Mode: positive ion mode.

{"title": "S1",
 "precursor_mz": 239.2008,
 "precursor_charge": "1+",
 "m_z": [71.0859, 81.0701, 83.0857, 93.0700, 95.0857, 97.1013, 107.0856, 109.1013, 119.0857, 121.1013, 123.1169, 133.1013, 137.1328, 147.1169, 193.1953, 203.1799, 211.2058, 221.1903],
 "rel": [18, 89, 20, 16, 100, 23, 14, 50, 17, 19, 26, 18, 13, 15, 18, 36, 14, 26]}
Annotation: The ion is C15H27O2+. RT = 718 s.
Peaks:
  221.1903: C15H25O+ (loss of H2O)
  211.2058: C14H27O+ (loss of CO)
  203.1799: C15H23+ (loss of 2 H2O)
  193.1953: C14H25+ (loss of CH2O2)
  137.1328: C10H17+ (loss of C5H10O2)
  123.1169: C9H15+ (loss of C6H12O2)
  121.1013: C9H13+ (loss of C6H14O2)
  119.0857: C9H11+ (loss of C6H16O2)
  109.1013: C8H13+ (loss of C7H14O2)
  107.0856: C8H11+ (loss of C7H16O2)
  97.1013: C7H13+ (loss of C8H14O2)
  95.0857: C7H11+ (loss of C8H16O2)
  93.0700: C7H9+ (loss of C8H18O2)
  83.0857: C6H11+ (loss of C9H16O2)
  81.0701: C6H9+ (loss of C9H18O2)
  71.0859: C5H11+ (loss of C10H16O2)

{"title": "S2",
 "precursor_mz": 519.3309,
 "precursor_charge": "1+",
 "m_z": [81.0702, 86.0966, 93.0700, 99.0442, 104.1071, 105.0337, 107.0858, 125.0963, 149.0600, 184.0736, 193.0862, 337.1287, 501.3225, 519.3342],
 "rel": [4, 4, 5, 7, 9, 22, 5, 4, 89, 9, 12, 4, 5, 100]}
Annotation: The ion is best explained as C30H47O7+. RT = 693 s.
Peaks:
  519.3342: C30H47O7+ (precursor)
  501.3225: C30H45O6+ (loss of H2O)
  337.1287: C17H21O7+ (loss of C13H26)
  193.0862: C11H13O3+
  184.0736: C9H12O4+•
  149.0600: C9H9O2+
  125.0963: C8H13O+
  107.0858: C8H11+
  105.0337: C7H5O+
  99.0442: C5H7O2+
  93.0700: C7H9+
  81.0702: C6H9+

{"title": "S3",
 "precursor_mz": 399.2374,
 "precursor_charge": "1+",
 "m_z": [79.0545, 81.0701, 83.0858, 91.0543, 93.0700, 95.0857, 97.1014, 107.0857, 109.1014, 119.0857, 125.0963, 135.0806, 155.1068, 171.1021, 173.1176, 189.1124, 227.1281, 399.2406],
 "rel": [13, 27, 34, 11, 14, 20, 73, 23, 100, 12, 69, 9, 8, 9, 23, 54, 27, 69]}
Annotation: The ion is C21H35O7+. May be an in-source fragment. RT = 690 s.
Peaks:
  399.2406: C21H35O7+ (precursor)
  227.1281: C12H19O4+ (loss of C9H16O3)
  189.1124: C9H17O4+
  173.1176: C9H17O3+
  171.1021: C9H15O3+
  155.1068: C9H15O2+
  135.0806: C9H11O+
  125.0963: C8H13O+
  119.0857: C9H11+
  109.1014: C8H13+
  107.0857: C8H11+
  97.1014: C7H13+
  95.0857: C7H11+
  93.0700: C7H9+
  91.0543: C7H7+
  83.0858: C6H11+
  81.0701: C6H9+
  79.0545: C6H7+

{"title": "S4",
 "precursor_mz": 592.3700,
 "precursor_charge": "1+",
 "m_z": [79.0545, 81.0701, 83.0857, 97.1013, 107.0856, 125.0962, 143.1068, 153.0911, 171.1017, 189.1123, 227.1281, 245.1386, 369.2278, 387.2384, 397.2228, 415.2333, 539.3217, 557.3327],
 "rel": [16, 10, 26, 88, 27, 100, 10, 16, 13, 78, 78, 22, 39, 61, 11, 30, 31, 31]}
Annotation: C29H54NO11+; most likely C29H50O11 as [M+NH4]+. No structure assigned. RT = 658 s.
Peaks:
  557.3327: C29H49O10+ (loss of H2O + NH3)
  539.3217: C29H47O9+ (loss of 2 H2O + NH3)
  415.2333: C21H35O8+ (loss of C8H19NO3)
  387.2384: C20H35O7+
  369.2278: C20H33O6+
  245.1386: C12H21O5+
  227.1281: C12H19O4+
  189.1123: C9H17O4+
  171.1017: C9H15O3+
  153.0911: C9H13O2+
  143.1068: C8H15O2+
  125.0962: C8H13O+
  107.0856: C8H11+
  97.1013: C7H13+
  83.0857: C6H11+
  81.0701: C6H9+
  79.0545: C6H7+

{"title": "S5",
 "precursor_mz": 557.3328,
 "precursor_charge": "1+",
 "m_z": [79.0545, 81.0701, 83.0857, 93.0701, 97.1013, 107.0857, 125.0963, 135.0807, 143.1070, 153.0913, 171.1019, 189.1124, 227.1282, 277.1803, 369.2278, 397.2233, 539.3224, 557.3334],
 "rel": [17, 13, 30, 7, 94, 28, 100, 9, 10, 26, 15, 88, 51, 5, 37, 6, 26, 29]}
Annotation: The ion is C29H49O10+. This ion alone may not settle the call. May be an in-source fragment of S4. RT = 659 s.
Peaks:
  557.3334: C29H49O10+ (precursor)
  539.3224: C29H47O9+ (loss of H2O)
  397.2233: C21H33O7+ (loss of C8H16O3)
  369.2278: C20H33O6+ (loss of C9H16O4)
  277.1803: C17H25O3+
  227.1282: C12H19O4+
  189.1124: C9H17O4+
  171.1019: C9H15O3+
  153.0913: C9H13O2+
  143.1070: C8H15O2+
  135.0807: C9H11O+
  125.0963: C8H13O+
  107.0857: C8H11+
  97.1013: C7H13+
  93.0701: C7H9+
  83.0857: C6H11+
  81.0701: C6H9+
  79.0545: C6H7+

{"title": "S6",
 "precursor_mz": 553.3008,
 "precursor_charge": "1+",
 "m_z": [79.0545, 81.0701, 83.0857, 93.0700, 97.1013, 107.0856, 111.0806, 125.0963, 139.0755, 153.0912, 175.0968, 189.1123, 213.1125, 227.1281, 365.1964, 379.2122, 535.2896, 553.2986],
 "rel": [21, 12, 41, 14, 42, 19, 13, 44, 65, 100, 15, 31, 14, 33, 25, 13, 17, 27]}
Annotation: Best ion formula, uncertain: C29H45O10+. This ion alone may not settle the call. RT = 652 s.
Peaks:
  553.2986: C29H45O10+ (precursor)
  535.2896: C29H43O9+ (loss of H2O)
  379.2122: C21H31O6+ (loss of C8H14O4)
  365.1964: C20H29O6+ (loss of C9H16O4)
  227.1281: C12H19O4+
  213.1125: C11H17O4+
  189.1123: C9H17O4+
  175.0968: C8H15O4+
  153.0912: C9H13O2+
  139.0755: C8H11O2+
  125.0963: C8H13O+
  111.0806: C7H11O+
  107.0856: C8H11+
  97.1013: C7H13+
  93.0700: C7H9+
  83.0857: C6H11+
  81.0701: C6H9+
  79.0545: C6H7+

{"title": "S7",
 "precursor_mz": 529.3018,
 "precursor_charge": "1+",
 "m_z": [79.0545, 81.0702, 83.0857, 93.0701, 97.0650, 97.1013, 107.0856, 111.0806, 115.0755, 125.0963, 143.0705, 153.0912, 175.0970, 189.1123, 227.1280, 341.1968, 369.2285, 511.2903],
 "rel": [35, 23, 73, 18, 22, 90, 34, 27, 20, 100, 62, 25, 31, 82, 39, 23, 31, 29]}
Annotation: Best ion formula, uncertain: C27H45O10+. This ion alone may not settle the call. RT = 631 s.
Peaks:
  511.2903: C27H43O9+ (loss of H2O)
  369.2285: C20H33O6+ (loss of C7H12O4)
  341.1968: C18H29O6+ (loss of C9H16O4)
  227.1280: C12H19O4+
  189.1123: C9H17O4+
  175.0970: C8H15O4+
  153.0912: C9H13O2+
  143.0705: C7H11O3+
  125.0963: C8H13O+
  115.0755: C6H11O2+
  111.0806: C7H11O+
  107.0856: C8H11+
  97.1013: C7H13+
  97.0650: C6H9O+
  93.0701: C7H9+
  83.0857: C6H11+
  81.0702: C6H9+
  79.0545: C6H7+

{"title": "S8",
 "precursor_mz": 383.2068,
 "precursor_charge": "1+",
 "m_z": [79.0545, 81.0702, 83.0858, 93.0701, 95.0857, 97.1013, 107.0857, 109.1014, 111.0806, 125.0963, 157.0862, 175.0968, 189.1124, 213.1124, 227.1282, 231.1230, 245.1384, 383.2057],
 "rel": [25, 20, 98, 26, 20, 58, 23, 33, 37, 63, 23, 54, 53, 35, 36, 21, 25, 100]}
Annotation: Precursor ion composition C20H31O7+; no structure assigned. RT = 652 s.
Peaks:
  383.2057: C20H31O7+ (precursor)
  245.1384: C12H21O5+ (loss of C8H10O2)
  231.1230: C11H19O5+ (loss of C9H12O2)
  227.1282: C12H19O4+ (loss of C8H12O3)
  213.1124: C11H17O4+ (loss of C9H14O3)
  189.1124: C9H17O4+ (loss of C11H14O3)
  175.0968: C8H15O4+
  157.0862: C8H13O3+
  125.0963: C8H13O+
  111.0806: C7H11O+
  109.1014: C8H13+
  107.0857: C8H11+
  97.1013: C7H13+
  95.0857: C7H11+
  93.0701: C7H9+
  83.0858: C6H11+
  81.0702: C6H9+
  79.0545: C6H7+

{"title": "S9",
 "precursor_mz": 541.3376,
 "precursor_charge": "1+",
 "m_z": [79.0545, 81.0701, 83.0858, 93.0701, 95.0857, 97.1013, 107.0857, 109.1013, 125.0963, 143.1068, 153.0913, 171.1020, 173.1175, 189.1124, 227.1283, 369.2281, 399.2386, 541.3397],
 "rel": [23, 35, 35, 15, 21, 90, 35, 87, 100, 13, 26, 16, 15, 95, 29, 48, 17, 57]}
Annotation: The ion is best explained as C29H49O9+. RT = 685 s.
Peaks:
  541.3397: C29H49O9+ (precursor)
  399.2386: C21H35O7+ (loss of C8H14O2)
  369.2281: C20H33O6+ (loss of C9H16O3)
  227.1283: C12H19O4+
  189.1124: C9H17O4+
  173.1175: C9H17O3+
  171.1020: C9H15O3+
  153.0913: C9H13O2+
  143.1068: C8H15O2+
  125.0963: C8H13O+
  109.1013: C8H13+
  107.0857: C8H11+
  97.1013: C7H13+
  95.0857: C7H11+
  93.0701: C7H9+
  83.0858: C6H11+
  81.0701: C6H9+
  79.0545: C6H7+

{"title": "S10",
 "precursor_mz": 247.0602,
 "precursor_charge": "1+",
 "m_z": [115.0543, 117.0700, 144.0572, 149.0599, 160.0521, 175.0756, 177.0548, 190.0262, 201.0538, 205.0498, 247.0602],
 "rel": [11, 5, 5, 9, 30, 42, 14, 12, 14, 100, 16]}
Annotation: The ion is C13H11O5+. RT = 664 s.
Peaks:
  247.0602: C13H11O5+ (precursor)
  205.0498: C11H9O4+ (loss of C2H2O)
  190.0262: C10H6O4+•
  177.0548: C10H9O3+ (loss of C3H2O2)
  175.0756: C11H11O2+ (loss of C2O3)
  160.0521: C10H8O2+•
  149.0599: C9H9O2+ (loss of C4H2O3)
  117.0700: C9H9+ (loss of C4H2O5)
  115.0543: C9H7+ (loss of C4H4O5)

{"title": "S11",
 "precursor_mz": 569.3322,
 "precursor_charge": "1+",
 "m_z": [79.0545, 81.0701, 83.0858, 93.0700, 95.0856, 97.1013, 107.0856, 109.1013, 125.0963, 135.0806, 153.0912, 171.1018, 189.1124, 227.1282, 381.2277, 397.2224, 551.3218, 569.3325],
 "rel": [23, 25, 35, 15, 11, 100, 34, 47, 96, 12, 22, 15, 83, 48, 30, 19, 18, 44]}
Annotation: The ion is best explained as C30H49O10+. RT = 691 s.
Peaks:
  569.3325: C30H49O10+ (precursor)
  551.3218: C30H47O9+ (loss of H2O)
  397.2224: C21H33O7+ (loss of C9H16O3)
  381.2277: C21H33O6+ (loss of C9H16O4)
  227.1282: C12H19O4+
  189.1124: C9H17O4+
  171.1018: C9H15O3+
  153.0912: C9H13O2+
  135.0806: C9H11O+
  125.0963: C8H13O+
  109.1013: C8H13+
  107.0856: C8H11+
  97.1013: C7H13+
  95.0856: C7H11+
  93.0700: C7H9+
  83.0858: C6H11+
  81.0701: C6H9+
  79.0545: C6H7+

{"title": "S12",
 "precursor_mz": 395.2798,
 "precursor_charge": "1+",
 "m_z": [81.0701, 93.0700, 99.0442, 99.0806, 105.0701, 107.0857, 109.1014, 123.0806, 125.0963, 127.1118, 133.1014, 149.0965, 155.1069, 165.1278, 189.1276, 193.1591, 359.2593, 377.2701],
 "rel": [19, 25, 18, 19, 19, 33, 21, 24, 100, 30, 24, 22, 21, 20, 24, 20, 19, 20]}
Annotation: The ion is C23H39O5+. RT = 633 s.
Peaks:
  377.2701: C23H37O4+ (loss of H2O)
  359.2593: C23H35O3+ (loss of 2 H2O)
  193.1591: C13H21O+
  189.1276: C13H17O+
  165.1278: C11H17O+
  155.1069: C9H15O2+
  149.0965: C10H13O+
  133.1014: C10H13+
  127.1118: C8H15O+
  125.0963: C8H13O+
  123.0806: C8H11O+
  109.1014: C8H13+
  107.0857: C8H11+
  105.0701: C8H9+
  99.0806: C6H11O+
  99.0442: C5H7O2+
  93.0700: C7H9+
  81.0701: C6H9+

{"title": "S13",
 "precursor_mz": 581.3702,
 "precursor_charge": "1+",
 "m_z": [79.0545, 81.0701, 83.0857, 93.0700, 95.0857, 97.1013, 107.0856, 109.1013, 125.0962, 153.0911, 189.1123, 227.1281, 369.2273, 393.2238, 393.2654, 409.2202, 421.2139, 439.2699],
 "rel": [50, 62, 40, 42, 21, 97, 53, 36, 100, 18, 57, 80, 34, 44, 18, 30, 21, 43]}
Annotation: The ion is C32H53O9+. RT = 687 s.
Peaks:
  439.2699: C24H39O7+ (loss of C8H14O2)
  393.2654: C23H37O5+ (loss of C9H16O4)
  369.2273: C20H33O6+
  227.1281: C12H19O4+
  189.1123: C9H17O4+
  153.0911: C9H13O2+
  125.0962: C8H13O+
  109.1013: C8H13+
  107.0856: C8H11+
  97.1013: C7H13+
  95.0857: C7H11+
  93.0700: C7H9+
  83.0857: C6H11+
  81.0701: C6H9+
  79.0545: C6H7+

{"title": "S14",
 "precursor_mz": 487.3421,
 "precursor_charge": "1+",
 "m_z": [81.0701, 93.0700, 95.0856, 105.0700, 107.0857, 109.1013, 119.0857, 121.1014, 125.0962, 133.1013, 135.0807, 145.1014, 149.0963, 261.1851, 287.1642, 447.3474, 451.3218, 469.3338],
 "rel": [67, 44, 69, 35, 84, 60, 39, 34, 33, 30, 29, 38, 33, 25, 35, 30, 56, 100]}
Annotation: The ion is C30H47O5+. This ion alone may not settle the call. RT = 680 s.
Peaks:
  469.3338: C30H45O4+ (loss of H2O)
  451.3218: C30H43O3+ (loss of 2 H2O)
  287.1642: C18H23O3+
  261.1851: C17H25O2+
  149.0963: C10H13O+
  145.1014: C11H13+
  135.0807: C9H11O+
  133.1013: C10H13+
  125.0962: C8H13O+
  121.1014: C9H13+
  119.0857: C9H11+
  109.1013: C8H13+
  107.0857: C8H11+
  105.0700: C8H9+
  95.0856: C7H11+
  93.0700: C7H9+
  81.0701: C6H9+

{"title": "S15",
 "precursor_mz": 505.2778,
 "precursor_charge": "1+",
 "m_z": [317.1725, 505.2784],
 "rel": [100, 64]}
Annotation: C26H42NaO8+; most likely C26H42O8 as [M+Na]+. No structure assigned. RT = 666 s.
Peaks:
  505.2784: C26H42NaO8+ (precursor)
  317.1725: C17H26NaO4+ (loss of C9H16O4)

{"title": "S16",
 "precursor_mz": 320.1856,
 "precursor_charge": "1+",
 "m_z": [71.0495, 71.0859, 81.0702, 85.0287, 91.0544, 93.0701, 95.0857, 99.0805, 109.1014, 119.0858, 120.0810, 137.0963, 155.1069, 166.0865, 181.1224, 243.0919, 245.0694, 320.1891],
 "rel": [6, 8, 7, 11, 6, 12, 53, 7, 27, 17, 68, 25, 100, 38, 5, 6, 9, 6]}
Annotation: The ion is C18H26NO4+. RT = 695 s.
Peaks:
  320.1891: C18H26NO4+ (precursor)
  181.1224: C11H17O2+ (loss of C7H9NO2)
  166.0865: C9H12NO2+ (loss of C9H14O2)
  155.1069: C9H15O2+ (loss of C9H11NO2)
  137.0963: C9H13O+ (loss of C9H13NO3)
  120.0810: C8H10N+
  119.0858: C9H11+
  109.1014: C8H13+
  99.0805: C6H11O+
  95.0857: C7H11+
  93.0701: C7H9+
  91.0544: C7H7+
  85.0287: C4H5O2+
  81.0702: C6H9+
  71.0859: C5H11+
  71.0495: C4H7O+

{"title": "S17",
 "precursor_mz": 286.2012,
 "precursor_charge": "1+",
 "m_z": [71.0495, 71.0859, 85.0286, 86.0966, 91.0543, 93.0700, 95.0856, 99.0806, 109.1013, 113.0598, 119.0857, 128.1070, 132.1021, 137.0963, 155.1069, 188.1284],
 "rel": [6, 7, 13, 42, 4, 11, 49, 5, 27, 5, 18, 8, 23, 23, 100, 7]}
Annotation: The ion is C15H28NO4+. Likely class: Carboxylic acids and derivatives. RT = 657 s.
Peaks:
  188.1284: C9H18NO3+ (loss of C6H10O)
  155.1069: C9H15O2+ (loss of C6H13NO2)
  137.0963: C9H13O+ (loss of C6H15NO3)
  132.1021: C6H14NO2+ (loss of C9H14O2)
  128.1070: C7H14NO+ (loss of C8H14O3)
  119.0857: C9H11+ (loss of C6H17NO4)
  113.0598: C6H9O2+ (loss of C9H19NO2)
  109.1013: C8H13+ (loss of C7H15NO4)
  99.0806: C6H11O+ (loss of C9H17NO3)
  95.0856: C7H11+ (loss of C8H17NO4)
  93.0700: C7H9+ (loss of C8H19NO4)
  91.0543: C7H7+ (loss of C8H21NO4)
  86.0966: C5H12N+
  85.0286: C4H5O2+
  71.0859: C5H11+
  71.0495: C4H7O+

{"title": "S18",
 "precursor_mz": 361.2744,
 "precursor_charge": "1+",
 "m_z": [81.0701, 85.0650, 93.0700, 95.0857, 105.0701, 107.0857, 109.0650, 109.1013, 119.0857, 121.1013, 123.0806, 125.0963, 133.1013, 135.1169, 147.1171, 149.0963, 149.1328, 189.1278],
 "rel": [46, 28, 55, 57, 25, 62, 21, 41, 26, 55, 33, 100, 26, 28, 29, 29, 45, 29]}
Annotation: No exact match. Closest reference: FA 18:4 ethyl ester ([M+H]+ 305.2475), shifted by +56.0262 (+C3H4O). Ion C23H37O3+, neutral C23H36O3. The link is tentative. RT = 704 s.
Peaks:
  189.1278: C13H17O+ (loss of C10H20O2)
  149.1328: C11H17+
  149.0963: C10H13O+
  147.1171: C11H15+
  135.1169: C10H15+
  133.1013: C10H13+
  125.0963: C8H13O+
  123.0806: C8H11O+
  121.1013: C9H13+
  119.0857: C9H11+
  109.1013: C8H13+
  107.0857: C8H11+
  105.0701: C8H9+
  95.0857: C7H11+
  93.0700: C7H9+
  85.0650: C5H9O+
  81.0701: C6H9+

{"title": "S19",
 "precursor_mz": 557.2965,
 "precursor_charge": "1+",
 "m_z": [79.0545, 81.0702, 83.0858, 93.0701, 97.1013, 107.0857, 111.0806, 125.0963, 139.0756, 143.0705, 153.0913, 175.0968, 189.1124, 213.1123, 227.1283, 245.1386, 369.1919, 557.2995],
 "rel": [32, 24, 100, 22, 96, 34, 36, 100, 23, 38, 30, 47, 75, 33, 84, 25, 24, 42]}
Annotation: The ion is C28H45O11+. RT = 639 s.
Peaks:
  557.2995: C28H45O11+ (precursor)
  369.1919: C19H29O7+ (loss of C9H16O4)
  245.1386: C12H21O5+
  227.1283: C12H19O4+
  213.1123: C11H17O4+
  189.1124: C9H17O4+
  175.0968: C8H15O4+
  153.0913: C9H13O2+
  143.0705: C7H11O3+
  139.0756: C8H11O2+
  125.0963: C8H13O+
  111.0806: C7H11O+
  107.0857: C8H11+
  97.1013: C7H13+
  93.0701: C7H9+
  83.0858: C6H11+
  81.0702: C6H9+
  79.0545: C6H7+

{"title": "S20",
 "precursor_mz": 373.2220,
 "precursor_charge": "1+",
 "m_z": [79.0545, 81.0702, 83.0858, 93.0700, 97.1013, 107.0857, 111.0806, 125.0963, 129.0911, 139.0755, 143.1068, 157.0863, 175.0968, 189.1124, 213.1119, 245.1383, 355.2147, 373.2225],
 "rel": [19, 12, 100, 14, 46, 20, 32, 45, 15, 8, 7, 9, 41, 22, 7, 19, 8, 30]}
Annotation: Best ion formula, uncertain: C19H33O7+. RT = 644 s.
Peaks:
  373.2225: C19H33O7+ (precursor)
  245.1383: C12H21O5+ (loss of C7H12O2)
  213.1119: C11H17O4+ (loss of C8H16O3)
  189.1124: C9H17O4+ (loss of C10H16O3)
  175.0968: C8H15O4+ (loss of C11H18O3)
  157.0863: C8H13O3+
  143.1068: C8H15O2+
  139.0755: C8H11O2+
  129.0911: C7H13O2+
  125.0963: C8H13O+
  111.0806: C7H11O+
  107.0857: C8H11+
  97.1013: C7H13+
  93.0700: C7H9+
  83.0858: C6H11+
  81.0702: C6H9+
  79.0545: C6H7+

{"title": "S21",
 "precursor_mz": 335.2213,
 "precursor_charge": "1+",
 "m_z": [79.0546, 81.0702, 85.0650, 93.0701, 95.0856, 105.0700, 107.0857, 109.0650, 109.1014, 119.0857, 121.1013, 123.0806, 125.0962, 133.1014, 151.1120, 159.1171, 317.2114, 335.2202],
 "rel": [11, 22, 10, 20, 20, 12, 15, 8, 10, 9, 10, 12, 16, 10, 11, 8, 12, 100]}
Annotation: Unknown. RT = 658 s

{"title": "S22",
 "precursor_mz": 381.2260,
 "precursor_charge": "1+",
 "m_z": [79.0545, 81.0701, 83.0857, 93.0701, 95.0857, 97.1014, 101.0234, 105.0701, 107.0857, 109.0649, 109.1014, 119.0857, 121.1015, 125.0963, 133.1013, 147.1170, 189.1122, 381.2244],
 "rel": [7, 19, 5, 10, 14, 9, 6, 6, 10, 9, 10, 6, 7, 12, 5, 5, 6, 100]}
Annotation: Best ion formula, uncertain: C19H34NaO6+. This ion alone may not settle the call. RT = 719 s.
Peaks:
  381.2244: C19H34NaO6+ (precursor)
  189.1122: C9H17O4+ (loss of C10H17NaO2)
  147.1170: C11H15+
  133.1013: C10H13+
  125.0963: C8H13O+
  121.1015: C9H13+
  119.0857: C9H11+
  109.1014: C8H13+
  109.0649: C7H9O+
  107.0857: C8H11+
  105.0701: C8H9+
  101.0234: C4H5O3+
  97.1014: C7H13+
  95.0857: C7H11+
  93.0701: C7H9+
  83.0857: C6H11+
  81.0701: C6H9+
  79.0545: C6H7+

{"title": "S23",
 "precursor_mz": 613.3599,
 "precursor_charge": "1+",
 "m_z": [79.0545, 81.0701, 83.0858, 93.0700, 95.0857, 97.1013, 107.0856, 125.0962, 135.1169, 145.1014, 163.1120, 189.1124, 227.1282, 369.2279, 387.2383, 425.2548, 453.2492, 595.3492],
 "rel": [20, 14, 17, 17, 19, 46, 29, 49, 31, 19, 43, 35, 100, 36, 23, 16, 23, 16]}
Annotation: C32H53O11+; most likely C32H52O11 as [M+H]+. No structure assigned. RT = 684 s.
Peaks:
  595.3492: C32H51O10+ (loss of H2O)
  453.2492: C24H37O8+ (loss of C8H16O3)
  425.2548: C23H37O7+ (loss of C9H16O4)
  387.2383: C20H35O7+
  369.2279: C20H33O6+
  227.1282: C12H19O4+
  189.1124: C9H17O4+
  163.1120: C11H15O+
  145.1014: C11H13+
  135.1169: C10H15+
  125.0962: C8H13O+
  107.0856: C8H11+
  97.1013: C7H13+
  95.0857: C7H11+
  93.0700: C7H9+
  83.0858: C6H11+
  81.0701: C6H9+
  79.0545: C6H7+

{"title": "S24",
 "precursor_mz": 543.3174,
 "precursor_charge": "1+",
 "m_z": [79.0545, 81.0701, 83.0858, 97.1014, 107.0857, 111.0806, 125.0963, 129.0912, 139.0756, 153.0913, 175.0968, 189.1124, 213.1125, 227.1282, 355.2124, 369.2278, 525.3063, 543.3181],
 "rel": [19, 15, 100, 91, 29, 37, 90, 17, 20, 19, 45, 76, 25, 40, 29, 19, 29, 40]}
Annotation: Best ion formula, uncertain: C28H47O10+. RT = 644 s.
Peaks:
  543.3181: C28H47O10+ (precursor)
  525.3063: C28H45O9+ (loss of H2O)
  369.2278: C20H33O6+ (loss of C8H14O4)
  355.2124: C19H31O6+ (loss of C9H16O4)
  227.1282: C12H19O4+
  213.1125: C11H17O4+
  189.1124: C9H17O4+
  175.0968: C8H15O4+
  153.0913: C9H13O2+
  139.0756: C8H11O2+
  129.0912: C7H13O2+
  125.0963: C8H13O+
  111.0806: C7H11O+
  107.0857: C8H11+
  97.1014: C7H13+
  83.0858: C6H11+
  81.0701: C6H9+
  79.0545: C6H7+

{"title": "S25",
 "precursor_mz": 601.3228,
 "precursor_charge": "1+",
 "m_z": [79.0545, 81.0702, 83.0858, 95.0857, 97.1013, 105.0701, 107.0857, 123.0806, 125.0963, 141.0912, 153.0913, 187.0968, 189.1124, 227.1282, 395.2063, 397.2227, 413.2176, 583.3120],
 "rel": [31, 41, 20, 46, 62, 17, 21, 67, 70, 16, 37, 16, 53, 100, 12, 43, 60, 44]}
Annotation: C30H49O12+; most likely C30H48O12 as [M+H]+. No structure assigned. RT = 653 s.
Peaks:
  583.3120: C30H47O11+ (loss of H2O)
  413.2176: C21H33O8+ (loss of C9H16O4)
  397.2227: C21H33O7+
  395.2063: C21H31O7+
  227.1282: C12H19O4+
  189.1124: C9H17O4+
  187.0968: C9H15O4+
  153.0913: C9H13O2+
  141.0912: C8H13O2+
  125.0963: C8H13O+
  123.0806: C8H11O+
  107.0857: C8H11+
  105.0701: C8H9+
  97.1013: C7H13+
  95.0857: C7H11+
  83.0858: C6H11+
  81.0702: C6H9+
  79.0545: C6H7+

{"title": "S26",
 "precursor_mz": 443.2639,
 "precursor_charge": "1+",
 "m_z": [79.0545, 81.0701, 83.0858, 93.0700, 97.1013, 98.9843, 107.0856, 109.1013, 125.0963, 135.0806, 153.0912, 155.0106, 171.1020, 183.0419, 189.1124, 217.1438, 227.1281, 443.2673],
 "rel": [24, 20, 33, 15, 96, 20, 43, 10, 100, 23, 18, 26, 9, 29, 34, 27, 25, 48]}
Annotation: The ion is C23H39O8+. RT = 664 s.
Peaks:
  443.2673: C23H39O8+ (precursor)
  227.1281: C12H19O4+
  217.1438: C11H21O4+
  189.1124: C9H17O4+
  171.1020: C9H15O3+
  153.0912: C9H13O2+
  135.0806: C9H11O+
  125.0963: C8H13O+
  109.1013: C8H13+
  107.0856: C8H11+
  97.1013: C7H13+
  93.0700: C7H9+
  83.0858: C6H11+
  81.0701: C6H9+
  79.0545: C6H7+

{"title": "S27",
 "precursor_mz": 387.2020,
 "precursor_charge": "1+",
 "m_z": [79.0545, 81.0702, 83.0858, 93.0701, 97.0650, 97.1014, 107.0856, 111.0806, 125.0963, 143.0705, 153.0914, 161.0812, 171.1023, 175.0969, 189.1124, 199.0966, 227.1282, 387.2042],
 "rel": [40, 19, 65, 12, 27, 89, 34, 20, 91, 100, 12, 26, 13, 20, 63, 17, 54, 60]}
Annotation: The ion is C19H31O8+. RT = 640 s.
Peaks:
  387.2042: C19H31O8+ (precursor)
  227.1282: C12H19O4+ (loss of C7H12O4)
  199.0966: C10H15O4+ (loss of C9H16O4)
  189.1124: C9H17O4+ (loss of C10H14O4)
  175.0969: C8H15O4+
  171.1023: C9H15O3+
  161.0812: C7H13O4+
  153.0914: C9H13O2+
  143.0705: C7H11O3+
  125.0963: C8H13O+
  111.0806: C7H11O+
  107.0856: C8H11+
  97.1014: C7H13+
  97.0650: C6H9O+
  93.0701: C7H9+
  83.0858: C6H11+
  81.0702: C6H9+
  79.0545: C6H7+

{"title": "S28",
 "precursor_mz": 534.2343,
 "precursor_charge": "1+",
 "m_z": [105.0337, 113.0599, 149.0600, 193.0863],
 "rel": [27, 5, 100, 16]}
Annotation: C27H36NO10+; most likely C27H32O10 as [M+NH4]+. No structure assigned. Likely class: Benzene and substituted derivatives. RT = 712 s.
Candidates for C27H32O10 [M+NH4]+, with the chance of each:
  O=C(CCCC(=O)OCCOCCOC(=O)c1ccccc1)OCCOCCOC(=O)c1ccccc1 (in silico): 0.17
  CC(CC(=O)OCCOCCOC(=O)c1ccccc1)C(=O)OCCOCCOC(=O)c1ccccc1 (in silico): 0.03
  none of these: 0.80
Peaks:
  193.0863: C11H13O3+
  149.0600: C9H9O2+
  113.0599: C6H9O2+
  105.0337: C7H5O+

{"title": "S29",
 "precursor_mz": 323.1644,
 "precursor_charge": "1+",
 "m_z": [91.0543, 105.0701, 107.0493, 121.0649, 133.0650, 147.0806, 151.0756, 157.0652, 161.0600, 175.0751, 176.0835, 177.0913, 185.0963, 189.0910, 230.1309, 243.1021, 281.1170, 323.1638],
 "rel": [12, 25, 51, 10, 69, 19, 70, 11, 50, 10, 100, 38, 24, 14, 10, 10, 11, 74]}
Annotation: Precursor ion composition C21H23O3+; no structure assigned. RT = 695 s.
Peaks:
  323.1638: C21H23O3+ (precursor)
  281.1170: C18H17O3+ (loss of C3H6)
  243.1021: C15H15O3+ (loss of C6H8)
  189.0910: C12H13O2+ (loss of C9H10O)
  185.0963: C13H13O+ (loss of C8H10O2)
  177.0913: C11H13O2+ (loss of C10H10O)
  176.0835: C11H12O2+•
  175.0751: C11H11O2+ (loss of C10H12O)
  161.0600: C10H9O2+ (loss of C11H14O)
  157.0652: C11H9O+ (loss of C10H14O2)
  151.0756: C9H11O2+ (loss of C12H12O)
  147.0806: C10H11O+ (loss of C11H12O2)
  133.0650: C9H9O+ (loss of C12H14O2)
  121.0649: C8H9O+
  107.0493: C7H7O+
  105.0701: C8H9+
  91.0543: C7H7+

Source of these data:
Source: Solanum lycopersicum
Acquired on: Q Exactive
Material: Placenta
Method: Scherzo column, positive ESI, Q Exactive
Extract: methanol-water (1:1)
Data set: Tomato Endophyte Positive Mode
Keywords: Tomato, Endophyte
